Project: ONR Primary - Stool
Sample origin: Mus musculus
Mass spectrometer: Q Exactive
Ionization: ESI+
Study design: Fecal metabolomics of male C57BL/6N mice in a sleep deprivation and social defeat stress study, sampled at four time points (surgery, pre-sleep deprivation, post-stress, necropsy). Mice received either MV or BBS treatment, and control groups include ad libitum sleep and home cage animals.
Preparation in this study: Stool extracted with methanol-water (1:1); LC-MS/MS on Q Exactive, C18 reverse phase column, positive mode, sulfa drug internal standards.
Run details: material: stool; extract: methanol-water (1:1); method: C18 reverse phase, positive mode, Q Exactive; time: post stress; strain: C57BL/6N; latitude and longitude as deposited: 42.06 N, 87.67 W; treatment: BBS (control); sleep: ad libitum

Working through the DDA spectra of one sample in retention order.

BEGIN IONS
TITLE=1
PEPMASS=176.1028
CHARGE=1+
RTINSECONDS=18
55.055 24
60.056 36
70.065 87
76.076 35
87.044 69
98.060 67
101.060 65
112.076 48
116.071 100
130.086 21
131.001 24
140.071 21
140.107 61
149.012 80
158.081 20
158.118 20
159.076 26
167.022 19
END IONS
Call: C6H14N3O3+; most likely C6H13N3O3 as [M+H]+. No structure assigned.
Peaks:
55.055 C4H7+
70.065 C4H8N+
76.076 C3H10NO+
87.044 C4H7O2+ loss of C2H7N3O
98.060 C5H8NO+ loss of CH6N2O2
101.060 C5H9O2+ loss of CH5N3O
116.071 C5H10NO2+ loss of CH4N2O
159.076 C6H11N2O3+ loss of NH3
Structure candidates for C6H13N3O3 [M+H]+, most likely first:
Citrulline, NC(=O)NCCCC(N)C(=O)O: 19%
none of these: 81%

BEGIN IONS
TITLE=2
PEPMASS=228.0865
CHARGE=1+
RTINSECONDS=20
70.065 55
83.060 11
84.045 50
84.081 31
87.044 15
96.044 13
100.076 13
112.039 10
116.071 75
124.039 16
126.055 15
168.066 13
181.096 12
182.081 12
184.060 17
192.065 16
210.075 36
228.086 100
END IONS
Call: C10H14NO5+; most likely C10H13NO5 as [M+H]+. No structure assigned.
Peaks:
70.065 C4H8N+
84.045 C4H6NO+
84.081 C5H10N+
87.044 C4H7O2+
96.044 C5H6NO+
100.076 C5H10NO+
112.039 C5H6NO2+
116.071 C5H10NO2+
124.039 C6H6NO2+
126.055 C6H8NO2+
168.066 C8H10NO3+ loss of C2H4O2
182.081 C9H12NO3+ loss of CH2O2
184.060 C8H10NO4+ loss of C2H4O
192.065 C10H10NO3+ loss of 2 H2O
210.075 C10H12NO4+ loss of H2O
228.086 C10H14NO5+ (precursor)

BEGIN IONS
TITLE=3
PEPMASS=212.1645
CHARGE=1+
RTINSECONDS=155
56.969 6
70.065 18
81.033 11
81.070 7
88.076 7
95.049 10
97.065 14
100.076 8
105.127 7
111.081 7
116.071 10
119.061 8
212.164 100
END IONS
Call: Ion formula C12H22NO2+; adduct and structure open.
Peaks:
70.065 C4H8N+
81.033 C5H5O+
81.070 C6H9+
88.076 C4H10NO+
95.049 C6H7O+
97.065 C6H9O+
100.076 C5H10NO+
111.081 C7H11O+
116.071 C5H10NO2+ loss of C7H12
212.164 C12H22NO2+ (precursor)
Structure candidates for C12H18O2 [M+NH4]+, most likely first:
2-Octanoylfuran, CCCCCCCC(=O)c1ccco1: 13%
none of these: 87%

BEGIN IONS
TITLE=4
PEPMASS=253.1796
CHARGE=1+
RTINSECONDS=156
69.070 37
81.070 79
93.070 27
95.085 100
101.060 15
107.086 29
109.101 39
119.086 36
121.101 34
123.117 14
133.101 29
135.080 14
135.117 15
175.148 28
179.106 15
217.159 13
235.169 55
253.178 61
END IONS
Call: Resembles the [M+H-H2O]+ spectrum of 5-hydroxyculmorin (CC1(C)C(O)CCC2(C)C3C(O)CC2(C)C(O)C31, m/z 237.1849); the precursor differs by +O. Ion formula C15H25O3+. The link is tentative.
Peaks:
69.070 C5H9+
81.070 C6H9+
93.070 C7H9+
95.085 C7H11+
101.060 C5H9O2+
107.086 C8H11+
109.101 C8H13+
119.086 C9H11+
121.101 C9H13+
123.117 C9H15+
133.101 C10H13+
135.080 C9H11O+
135.117 C10H15+
175.148 C13H19+ loss of C2H6O3
179.106 C11H15O2+ loss of C4H10O
217.159 C15H21O+ loss of 2 H2O
235.169 C15H23O2+ loss of H2O
253.178 C15H25O3+ (precursor)

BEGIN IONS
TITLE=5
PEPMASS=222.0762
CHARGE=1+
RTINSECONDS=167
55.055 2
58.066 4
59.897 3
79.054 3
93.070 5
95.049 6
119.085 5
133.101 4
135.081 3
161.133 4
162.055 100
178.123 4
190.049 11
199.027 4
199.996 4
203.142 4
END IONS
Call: C11H12NO4+; most likely C11H11NO4 as [M+H]+. No structure assigned.
Peaks:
58.066 C3H8N+
93.070 C7H9+
95.049 C6H7O+
119.085 C9H11+
162.055 C9H8NO2+ loss of C2H4O2
190.049 C10H8NO3+ loss of CH4O
Structure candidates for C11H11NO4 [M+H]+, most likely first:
Methyl 5-hydroxyoxindole-3-acetate, COC(=O)CC1C(=O)Nc2ccc(O)cc21: 12%
none of these: 88%

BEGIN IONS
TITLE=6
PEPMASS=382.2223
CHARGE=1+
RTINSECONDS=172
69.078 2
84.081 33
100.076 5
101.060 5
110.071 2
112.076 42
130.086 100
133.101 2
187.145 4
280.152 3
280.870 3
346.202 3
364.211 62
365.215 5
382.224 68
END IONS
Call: C20H32NO6+; most likely C20H31NO6 as [M+H]+. No structure assigned. Class: Prenol lipids.
Peaks:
84.081 C5H10N+
100.076 C5H10NO+
101.060 C5H9O2+
112.076 C6H10NO+
130.086 C6H12NO2+
364.211 C20H30NO5+ loss of H2O
382.224 C20H32NO6+ (precursor)

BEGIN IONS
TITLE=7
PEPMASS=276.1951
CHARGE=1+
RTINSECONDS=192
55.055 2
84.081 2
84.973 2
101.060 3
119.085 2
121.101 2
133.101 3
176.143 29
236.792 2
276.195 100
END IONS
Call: Ion formula C17H26NO2+; adduct and structure open.
Peaks:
55.055 C4H7+
84.081 C5H10N+
101.060 C5H9O2+
119.085 C9H11+
121.101 C9H13+
133.101 C10H13+
176.143 C12H18N+
276.195 C17H26NO2+ (precursor)

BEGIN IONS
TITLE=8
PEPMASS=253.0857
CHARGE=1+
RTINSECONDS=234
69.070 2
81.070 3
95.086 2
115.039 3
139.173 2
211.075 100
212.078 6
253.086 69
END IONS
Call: Ion formula C16H13O3+; adduct and structure open.
Peaks:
211.075 C14H11O2+ loss of C2H2O
253.086 C16H13O3+ (precursor)

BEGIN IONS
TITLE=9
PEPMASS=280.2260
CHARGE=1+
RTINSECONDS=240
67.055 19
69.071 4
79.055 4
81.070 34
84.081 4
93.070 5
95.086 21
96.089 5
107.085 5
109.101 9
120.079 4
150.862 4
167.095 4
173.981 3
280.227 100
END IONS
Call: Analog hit: FA 18:2;O | [M+H-H2O]+ | delta +0.9952 | +N -CH. That gives C17H30NO2+. The formula is firmer than the structure.
Peaks:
67.055 C5H7+
69.071 C5H9+
79.055 C6H7+
81.070 C6H9+
84.081 C5H10N+
93.070 C7H9+
95.086 C7H11+
107.085 C8H11+
109.101 C8H13+
280.227 C17H30NO2+ (precursor)

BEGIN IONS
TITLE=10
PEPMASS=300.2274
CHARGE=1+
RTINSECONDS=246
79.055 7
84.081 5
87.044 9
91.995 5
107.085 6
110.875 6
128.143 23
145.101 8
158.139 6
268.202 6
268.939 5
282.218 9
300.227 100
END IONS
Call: Formula C15H29N3O3 ([M+H]+), rings plus double bonds: 3. No structure assigned.
Peaks:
79.055 C6H7+
84.081 C5H10N+
87.044 C4H7O2+
107.085 C8H11+
128.143 C8H18N+
145.101 C11H13+
268.202 C14H26N3O2+ loss of CH4O
282.218 C15H28N3O2+ loss of H2O
300.227 C15H30N3O3+ (precursor)

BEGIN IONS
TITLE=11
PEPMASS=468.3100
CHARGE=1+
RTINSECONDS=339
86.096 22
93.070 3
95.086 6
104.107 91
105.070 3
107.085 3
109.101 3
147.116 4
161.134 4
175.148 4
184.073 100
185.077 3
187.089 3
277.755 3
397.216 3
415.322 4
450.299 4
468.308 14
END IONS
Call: Ion formula C22H47NO7P+; adduct and structure open. Class: Glycerophospholipids.
Peaks:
86.096 C5H12N+
95.086 C7H11+
104.107 C5H14NO+
184.073 C5H15NO4P+
468.308 C22H47NO7P+ (precursor)

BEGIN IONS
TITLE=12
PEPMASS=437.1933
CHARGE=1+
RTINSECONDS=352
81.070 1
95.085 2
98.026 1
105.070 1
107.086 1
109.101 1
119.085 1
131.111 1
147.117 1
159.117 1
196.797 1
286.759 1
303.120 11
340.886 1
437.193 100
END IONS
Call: C24H30NaO6+; most likely C24H30O6 as [M+Na]+. No structure assigned.
Peaks:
81.070 C6H9+
95.085 C7H11+
105.070 C8H9+
107.086 C8H11+
109.101 C8H13+
119.085 C9H11+
147.117 C11H15+
159.117 C12H15+
303.120 C15H20NaO5+
437.193 C24H30NaO6+ (precursor)
Structure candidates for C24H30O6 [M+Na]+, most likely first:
Eplerenone, COC(=O)C1CC2=CC(=O)CCC2(C)C23OC2CC2(C)C(CCC24CCC(=O)O4)C13: 26%
Dimethyldibenzylidene sorbitol, Cc1ccc(C2OC3COC(c4ccc(C)c(C)c4)OC3C(C(O)CO)O2)cc1C: 9%
Cc1ccc(C2C(O)C3(O)C(c4ccc(C(C)C)cc4)C(O)(C(O)CO)C23O)cc1: 7%
Cc1ccc(C2OCC(C3OC(c4ccc(C)c(C)c4)OC3C(O)CO)O2)cc1C: 5%
CCc1ccc(C2OC3COC(c4ccc(CC)cc4)OC3C(C(O)CO)O2)cc1: 4%
none of these: 49%

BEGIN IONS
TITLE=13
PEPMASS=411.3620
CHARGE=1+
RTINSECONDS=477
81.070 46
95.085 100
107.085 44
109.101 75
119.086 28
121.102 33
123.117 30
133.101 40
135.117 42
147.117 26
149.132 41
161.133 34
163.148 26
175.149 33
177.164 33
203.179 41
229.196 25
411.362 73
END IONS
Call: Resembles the [M+H-H2O]+ spectrum of 24(S)-hydroxycholesterol (CC(C)C(O)CCC(C)C1CCC2C3CC=C4CC(O)CCC4(C)C3CCC12C, m/z 385.3465); the precursor differs by +C2H2. That gives C29H47O+. Probably C2H2 more (two carbons and a double bond); the site is not known. The scaffold is a hypothesis.
Peaks:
81.070 C6H9+
95.085 C7H11+
107.085 C8H11+
109.101 C8H13+
119.086 C9H11+
121.102 C9H13+
123.117 C9H15+
133.101 C10H13+
135.117 C10H15+
147.117 C11H15+
149.132 C11H17+
161.133 C12H17+
163.148 C12H19+
175.149 C13H19+
177.164 C13H21+
203.179 C15H23+
411.362 C29H47O+ (precursor)
